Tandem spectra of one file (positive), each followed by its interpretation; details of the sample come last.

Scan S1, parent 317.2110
strong (>30%): 57.0710 71.0485 [C4H7O+] 81.0689 [C6H9+] 95.0850 [C7H11+] 107.0853 [C8H11+] 133.0635 145.1004 [C11H13+] 163.1122 [C11H15O+] 167.0842 187.1114 [C13H15O+]
Interpretation: Ion formula C20H29O3+; adduct and structure open. Retention time: 55 s.

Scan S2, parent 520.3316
strong (>30%): 55.0550 [C4H7+] 89.0593 [C4H9O2+] 133.0849 [C6H13O3+] 199.1211
medium (5-30%): 73.0648 [C4H9O+] 134.0893 171.9493 177.1117 [C8H17O4+] 503.3094 504.3064
Interpretation: Ion formula C22H50NO12+; adduct and structure open. Retention time: 94 s.

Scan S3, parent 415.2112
strong (>30%): 91.0543 [C7H7+] 119.0848 [C9H11+]
medium (5-30%): 55.0547 [C4H7+] 65.0391 [C5H5+] 69.0335 [C4H5O+] 79.0532 [C6H7+] 93.0682 117.0714 134.0667 224.1139
Interpretation: Ion formula C24H31O6+; adduct and structure open. Retention time: 75 s.
Possible structures (probability): Schizandrin, COc1cc2c(c(OC)c1OC)-c1c(cc(OC)c(OC)c1OC)CC(C)(O)C(C)C2 as [M+H-H2O]+ 17% | CCc1ccc(C2OC3COC(c4ccc(CC)cc4)OC3C(C(O)CO)O2)cc1 as [M+H]+ 8% | not listed 75%

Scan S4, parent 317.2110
strong (>30%): 56.9658 77.0384 [C6H5+] 79.0546 [C6H7+] 91.0541 [C7H7+] 105.0689 [C8H9+] 128.0619 [C10H8+•] 133.0768 179.0833
medium (5-30%): 121.0707 130.0764
Interpretation: Ion formula C20H29O3+; adduct and structure open. Retention time: 81 s.

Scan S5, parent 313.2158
strong (>30%): 72.0426 91.0543 [C7H7+] 128.0630 129.0696 [C10H9+] 153.0687 171.0786 208.1237 [C16H16+•]
medium (5-30%): 69.0705 [C5H9+] 154.0736 157.0634
Interpretation: Ion formula C21H29O2+; adduct and structure open. Retention time: 92 s.

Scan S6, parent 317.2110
strong (>30%): 147.1171 [C11H15+] 163.1118 [C11H15O+] 165.1290 179.1080 211.1483 [C16H19+] 215.1440 [C15H19O+] 253.1962 [C19H25+ (CH2O2 + H2O lost)] 271.2070 [C19H27O+ (CH2O2 lost)] 289.2118 317.2113 [C20H29O3+ (precursor)]
Interpretation: Ion formula C20H29O3+; adduct and structure open. Retention time: 81 s.

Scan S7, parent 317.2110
strong (>30%): 77.0394 [C6H5+] 78.0462 [C6H6+•] 79.0534 [C6H7+] 91.0528 115.0530 121.0662 128.0611 [C10H8+•] 129.0688 [C10H9+] 141.0687 171.0778
Interpretation: Ion formula C20H29O3+; adduct and structure open. Retention time: 73 s.
Possible structures for C20H28O3 [M+H]+ (probability): methandienone m, CC12C=CC(=O)C=C1C(O)CC1C2CCC2(C)C1CCC2(C)O 11% | 15-deoxy-PGJ2, CCCCCC=CC=C1C(=O)C=CC1CC=CCCCC(=O)O 7% | 12-deoxy-J2-IsoP, CCCCCC=CCC=CC=C1C(=O)C=CC1CCCC(=O)O 6% | not listed 76%

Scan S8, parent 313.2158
strong (>30%): 58.0642 119.0856 [C9H11+] 129.0698 [C10H9+] 141.0709 159.1161 [C12H15+] 168.0853 169.1001 [C13H13+] 171.0798 [C12H11O+] 187.1110 [C13H15O+] 213.1277 [C15H17O+]
Interpretation: Ion formula C21H29O2+; adduct and structure open. Retention time: 74 s.
Possible structures for C21H28O2 [M+H]+ (probability): dydrogesterone, CC(=O)C1CCC2C3C=CC4=CC(=O)CCC4(C)C3CCC12C 20% | C=CC1CCC2C3CC4OCC5(CCC(=O)C=C45)C3CCC12C 7% | not listed 73%

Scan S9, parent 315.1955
strong (>30%): 91.0540 [C7H7+] 105.0689 [C8H9+] 117.0691 [C9H9+] 119.0852 [C9H11+] 128.0617 [C10H8+•] 129.0692 [C10H9+] 131.9082 167.0854 [C13H11+] 171.0812 [C12H11O+] 214.1197
Interpretation: Ion formula C20H27O3+; adduct and structure open. Retention time: 56 s.

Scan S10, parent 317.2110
strong (>30%): 105.0700 [C8H9+] 143.0863 [C11H11+] 157.1010 [C12H13+] 173.0951 [C12H13O+]
medium (5-30%): 55.0554 77.0370 81.0711 91.0542 [C7H7+] 93.0717 215.1250
Interpretation: Ion formula C20H29O3+; adduct and structure open. Retention time: 98 s.

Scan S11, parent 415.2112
strong (>30%): 119.0857 [C9H11+] 120.0895
medium (5-30%): 91.0544 [C7H7+] 93.0681 103.0540 [C8H7+] 105.0691 [C8H9+] 116.0609 117.0693 [C9H9+] 155.0836 279.1006
Interpretation: Ion formula C24H31O6+; adduct and structure open. Retention time: 83 s.
Possible structures for C24H30O6 [M+H]+ (probability): CCc1ccc(C2OC3COC(c4ccc(CC)cc4)OC3C(C(O)CO)O2)cc1 30% | not listed 70%

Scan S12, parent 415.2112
strong (>30%): 91.0538 [C7H7+] 103.0556 119.0856 [C9H11+]
medium (5-30%): 59.0131 [C2H3O2+] 67.0525 69.0330 [C4H5O+] 73.0272 85.0838 88.0749 105.0711
Interpretation: Ion formula C24H31O6+; adduct and structure open. Retention time: 67 s.
Possible structures for C24H32O7 [M+H-H2O]+ (probability): Schizandrin, COc1cc2c(c(OC)c1OC)-c1c(cc(OC)c(OC)c1OC)CC(C)(O)C(C)C2 39% | not listed 61%

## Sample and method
Sample origin: Tunicata
MS platform: 6545 Q-TOF LC/MS
Study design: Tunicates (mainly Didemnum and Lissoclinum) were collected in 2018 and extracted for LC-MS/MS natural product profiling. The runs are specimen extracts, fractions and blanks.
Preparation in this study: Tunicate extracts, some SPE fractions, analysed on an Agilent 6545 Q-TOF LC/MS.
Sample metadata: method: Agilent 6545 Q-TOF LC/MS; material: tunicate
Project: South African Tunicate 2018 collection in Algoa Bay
